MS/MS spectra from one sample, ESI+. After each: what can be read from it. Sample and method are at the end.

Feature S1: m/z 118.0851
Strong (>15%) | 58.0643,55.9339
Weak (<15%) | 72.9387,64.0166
The ion is C5H12NO2+. It comes off at 14 s.

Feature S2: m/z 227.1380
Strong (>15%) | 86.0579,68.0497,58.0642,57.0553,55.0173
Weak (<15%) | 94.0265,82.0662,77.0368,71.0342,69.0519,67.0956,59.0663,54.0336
Likely formula C11H18N2O3 ([M+H]+, ion C11H19N2O3+). It comes off at 63 s.
Chance of each structure for C11H18N2O3 [M+H]+: CC(C)CC1NC(=O)C2C(O)CCN2C1=O, p=0.10; cyclo(L-Leu-L-4-Hyp), CC(C)CC1NC(=O)C2CC(O)CN2C1=O, p=0.09; CCC(C)C1NC(=O)C2C(O)CCN2C1=O, p=0.06; CCC(C)C1NC(=O)C2CC(O)CN2C1=O, p=0.04; other, p=0.71

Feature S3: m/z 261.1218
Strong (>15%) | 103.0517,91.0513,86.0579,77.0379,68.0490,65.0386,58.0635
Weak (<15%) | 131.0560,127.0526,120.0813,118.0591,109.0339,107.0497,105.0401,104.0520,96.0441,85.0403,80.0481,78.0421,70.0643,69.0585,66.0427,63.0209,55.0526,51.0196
Likely formula C14H16N2O3 ([M+H]+, ion C14H17N2O3+). It comes off at 63 s.
Chance of each structure for C14H16N2O3 [M+H]+: cyclo(Phe-4-Hyp), O=C1C(Cc2ccccc2)N=C(O)C2CC(O)CN12, p=0.34; cyclo(-L-Phe-D-6-Hyp), O=C1C(Cc2ccccc2)N=C(O)C2(O)CCCN12, p=0.07; CC12CCC(=O)N1C(Cc1ccccc1)C(=O)N2O, p=0.06; O=C1NC(Cc2ccccc2)C(=O)N2CCC(O)C12, p=0.05; other, p=0.48

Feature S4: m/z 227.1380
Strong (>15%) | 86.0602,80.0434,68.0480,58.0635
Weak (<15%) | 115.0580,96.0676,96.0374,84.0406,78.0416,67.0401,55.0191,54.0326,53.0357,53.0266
Likely formula C11H18N2O3 ([M+H]+, ion C11H19N2O3+). Class: Carboxylic acids and derivatives. It comes off at 64 s.
Chance of each structure for C11H18N2O3 [M+H]+: cyclo(L-Leu-L-4-Hyp), CC(C)CC1NC(=O)C2CC(O)CN2C1=O, p=0.08; CC(C)CC1NC(=O)C2C(O)CCN2C1=O, p=0.04; other, p=0.88

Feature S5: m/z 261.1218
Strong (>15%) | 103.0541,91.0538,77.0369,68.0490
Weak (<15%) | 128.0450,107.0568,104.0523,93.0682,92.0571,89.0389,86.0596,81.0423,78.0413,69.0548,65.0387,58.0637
Likely formula C14H16N2O3 ([M+H]+, ion C14H17N2O3+). It comes off at 65 s.
Chance of each structure for C14H16N2O3 [M+H]+: cyclo(Phe-4-Hyp), O=C1C(Cc2ccccc2)N=C(O)C2CC(O)CN12, p=0.33; cyclo(-L-Phe-D-6-Hyp), O=C1C(Cc2ccccc2)N=C(O)C2(O)CCCN12, p=0.07; CC12CCC(=O)N1C(Cc1ccccc1)C(=O)N2O, p=0.06; O=C1NC(Cc2ccccc2)C(=O)N2CCC(O)C12, p=0.05; other, p=0.49

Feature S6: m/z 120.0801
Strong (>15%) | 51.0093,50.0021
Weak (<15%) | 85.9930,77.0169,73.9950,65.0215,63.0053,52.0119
The ion is C8H10N+. It comes off at 76 s.

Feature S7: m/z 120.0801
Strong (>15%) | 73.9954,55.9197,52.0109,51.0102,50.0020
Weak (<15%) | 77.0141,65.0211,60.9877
The ion is C8H10N+. It comes off at 81 s.

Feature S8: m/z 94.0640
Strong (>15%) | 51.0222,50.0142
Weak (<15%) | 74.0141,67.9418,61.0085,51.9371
The ion is C6H8N+. Class: Benzene and substituted derivatives. It comes off at 81 s.

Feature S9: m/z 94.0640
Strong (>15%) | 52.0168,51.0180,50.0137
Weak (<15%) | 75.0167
The ion is C6H8N+. It comes off at 82 s.

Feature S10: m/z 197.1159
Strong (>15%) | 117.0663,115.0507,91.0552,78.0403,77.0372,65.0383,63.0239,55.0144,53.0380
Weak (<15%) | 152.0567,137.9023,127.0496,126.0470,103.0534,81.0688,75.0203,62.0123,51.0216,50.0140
Likely formula C11H16O3 ([M+H]+, ion C11H17O3+). It comes off at 87 s.

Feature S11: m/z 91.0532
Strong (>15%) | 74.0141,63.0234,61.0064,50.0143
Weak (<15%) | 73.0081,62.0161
Tentative composition C7H7+. It comes off at 89 s.

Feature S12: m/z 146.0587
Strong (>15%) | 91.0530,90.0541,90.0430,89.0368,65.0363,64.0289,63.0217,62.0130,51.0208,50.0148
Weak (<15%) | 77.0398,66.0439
The ion is C9H8NO+. Class: Indoles and derivatives. It comes off at 90 s.

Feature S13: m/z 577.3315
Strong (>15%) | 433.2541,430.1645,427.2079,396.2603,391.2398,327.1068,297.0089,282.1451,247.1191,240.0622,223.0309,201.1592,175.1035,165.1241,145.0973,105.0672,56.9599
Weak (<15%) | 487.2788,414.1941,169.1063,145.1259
Not annotated. It comes off at 104 s.

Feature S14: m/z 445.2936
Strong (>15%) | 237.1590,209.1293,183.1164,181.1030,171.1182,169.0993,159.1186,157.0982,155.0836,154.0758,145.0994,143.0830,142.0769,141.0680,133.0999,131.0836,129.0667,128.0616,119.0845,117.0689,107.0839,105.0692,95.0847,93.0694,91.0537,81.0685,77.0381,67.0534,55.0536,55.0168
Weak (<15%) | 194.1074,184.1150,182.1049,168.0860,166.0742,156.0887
Likely formula C27H40O5 ([M+H]+, ion C27H41O5+). It comes off at 110 s.

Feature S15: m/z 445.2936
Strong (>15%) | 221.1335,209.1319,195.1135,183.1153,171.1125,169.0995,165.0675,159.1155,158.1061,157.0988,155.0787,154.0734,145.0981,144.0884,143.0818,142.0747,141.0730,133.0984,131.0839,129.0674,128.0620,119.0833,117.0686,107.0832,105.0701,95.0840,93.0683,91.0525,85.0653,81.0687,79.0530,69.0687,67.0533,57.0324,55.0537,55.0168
Likely formula C27H40O5 ([M+H]+, ion C27H41O5+). It comes off at 110 s.

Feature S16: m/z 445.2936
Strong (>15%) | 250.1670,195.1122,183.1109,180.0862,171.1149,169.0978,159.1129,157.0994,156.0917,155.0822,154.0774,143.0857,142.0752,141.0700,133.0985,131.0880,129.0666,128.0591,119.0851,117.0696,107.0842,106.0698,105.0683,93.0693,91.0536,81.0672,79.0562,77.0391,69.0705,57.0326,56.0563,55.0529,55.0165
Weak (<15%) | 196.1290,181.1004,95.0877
Likely formula C27H40O5 ([M+H]+, ion C27H41O5+). It comes off at 111 s.

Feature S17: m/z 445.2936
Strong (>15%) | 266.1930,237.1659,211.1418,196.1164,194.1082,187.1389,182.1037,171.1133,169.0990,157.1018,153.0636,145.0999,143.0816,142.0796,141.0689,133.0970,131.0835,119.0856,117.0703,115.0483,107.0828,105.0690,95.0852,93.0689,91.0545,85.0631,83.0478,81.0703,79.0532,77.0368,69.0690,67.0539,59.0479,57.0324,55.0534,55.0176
Likely formula C27H40O5 ([M+H]+, ion C27H41O5+). It comes off at 112 s.

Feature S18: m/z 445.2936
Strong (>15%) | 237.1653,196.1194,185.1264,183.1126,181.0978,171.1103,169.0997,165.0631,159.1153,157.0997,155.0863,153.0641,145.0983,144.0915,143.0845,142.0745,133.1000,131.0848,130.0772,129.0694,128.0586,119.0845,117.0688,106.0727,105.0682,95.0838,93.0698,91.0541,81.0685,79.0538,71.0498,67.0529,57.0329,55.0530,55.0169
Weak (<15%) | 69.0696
Likely formula C27H40O5 ([M+H]+, ion C27H41O5+). It comes off at 115 s.

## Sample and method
Organism: Antarctic bacteria
MS platform: Agilent QTOF
Medium: CGA
Treatment: lipopolysaccharide (LPS)
Dataset: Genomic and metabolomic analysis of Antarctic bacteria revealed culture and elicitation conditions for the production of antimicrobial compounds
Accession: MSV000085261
